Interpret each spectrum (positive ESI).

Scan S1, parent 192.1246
59.0607   10 [C2H7N2+], 68.0496   10 [C4H6N+], 81.0447   10 [C4H5N2+],
83.0605   10 [C4H7N2+], 95.0600   10 [C5H7N2+ (loss of C4H7N3)], 97.0761   12 [C5H9N2+ (loss of C4H5N3)],
108.0557   11 [C5H6N3+ (loss of C4H8N2)], 109.0761   24 [C6H9N2+ (loss of C3H5N3)], 110.0714   33 [C5H8N3+ (loss of C4H6N2)],
111.0795   15, 112.0871   20 [C5H10N3+ (loss of C4H4N2)], 122.0713   10 [C6H8N3+ (loss of C3H6N2)],
124.0871   14 [C6H10N3+ (loss of C3H4N2)], 134.0713   15 [C7H8N3+ (loss of C2H6N2)], 136.0870   11 [C7H10N3+ (loss of C2H4N2)],
149.0822   78 [C7H9N4+ (loss of C2H5N)], 150.0865   13, 150.1025   25 [C8H12N3+ (loss of CH2N2)],
151.0980   51 [C7H11N4+ (loss of C2H3N)], 152.1051   10 [C7H12N4+•], 175.0978   31 [C9H11N4+ (loss of NH3)],
192.1240   100 [C9H14N5+ (precursor)]
Result: The ion is C9H14N5+. tR 645 s.

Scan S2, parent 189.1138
66.0340   9 [C4H4N+], 67.0292   23 [C3H3N2+], 80.0495   5 [C5H6N+],
106.0526   8, 107.0604   82 [C6H7N2+ (loss of C4H6N2)], 108.0565   6 [C5H6N3+ (loss of C5H7N)],
122.0713   5 [C6H8N3+ (loss of C4H5N)], 147.0665   8 [C7H7N4+ (loss of C3H6)], 147.0791   9,
148.0869   100 [C8H10N3+ (loss of C2H3N)], 149.0234   9, 149.0820   42 [C7H9N4+ (loss of C3H4)],
150.0900   5, 161.0824   4 [C8H9N4+ (loss of C2H4)], 163.0979   4 [C8H11N4+ (loss of C2H2)],
173.0822   5 [C9H9N4+ (loss of CH4)], 189.1134   54 [C10H13N4+ (precursor)]
Result: The ion is C10H13N4+. tR 653 s.

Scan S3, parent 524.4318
55.0546   17 [C4H7+], 57.0704   3 [C4H9+], 60.0446   5 [C2H6NO+],
69.0336   22 [C4H5O+], 71.0858   2 [C5H11+], 87.0441   16 [C4H7O2+],
99.0438   3 [C5H7O2+], 100.0759   6 [C5H10NO+], 110.0600   2 [C6H8NO+],
114.0914   10 [C6H12NO+], 141.0911   36 [C8H13O2+], 142.0945   2,
280.3001   9 [C19H38N+], 296.3303   3 [C20H42N+], 298.3098   4 [C19H40NO+],
300.1812   5 [C15H26NO5+], 338.3418   12 [C22H44NO+], 339.3449   2,
384.3457   2, 524.4313   100 [C31H58NO5+ (precursor)]
Result: Tentative composition C31H58NO5+. tR 646 s.

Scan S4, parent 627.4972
81.0700   59 [C6H9+], 93.0700   19 [C7H9+], 95.0492   28 [C6H7O+],
95.0856   68 [C7H11+], 107.0856   38 [C8H11+], 109.1013   50 [C8H13+],
119.0856   25 [C9H11+], 121.1012   45, 123.0441   100 [C7H7O2+],
135.1169   37 [C10H15+], 155.0702   17 [C8H11O3+], 191.1796   43 [C14H23+],
203.1068   18 [C13H15O2+], 225.1276   18 [C16H17O+], 295.2057   31 [C21H27O+],
313.2165   34 [C21H29O2+], 331.2264   18 [C21H31O3+], 345.2423   23 [C22H33O3+],
363.2530   53 [C22H35O4+], 473.4346   28 [C32H57O2+], 595.4720   19 [C39H63O4+ (loss of CH4O)],
627.4979   61 [C40H67O5+ (precursor)]
Result: C40H67O5+ fits the precursor and fragments; [M+H]+ of C40H66O5. Structure not assigned. tR 663 s.

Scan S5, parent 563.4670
57.0702   6 [C4H9+], 153.0547   9 [C8H9O3+], 181.0494   7 [C9H9O4+],
191.1067   7 [C12H15O2+], 209.1173   93 [C12H17O3+], 210.1212   5,
237.1122   100 [C13H17O4+], 238.1156   8, 293.1748   15 [C17H25O4+],
507.4051   6 [C31H55O5+ (loss of C4H8)]
Result: C35H63O5+; most likely C35H62O5 as [M+H]+. No structure assigned. tR 658 s.

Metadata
Mass spectrometer: Q Exactive
Preparation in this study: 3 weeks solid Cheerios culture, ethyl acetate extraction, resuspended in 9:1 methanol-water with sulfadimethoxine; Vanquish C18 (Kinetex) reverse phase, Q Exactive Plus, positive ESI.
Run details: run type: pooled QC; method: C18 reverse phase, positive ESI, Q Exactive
Study: Chemical and Genetic Fungal Diversity
Keywords: LCMS, ALTERNARIA
Repository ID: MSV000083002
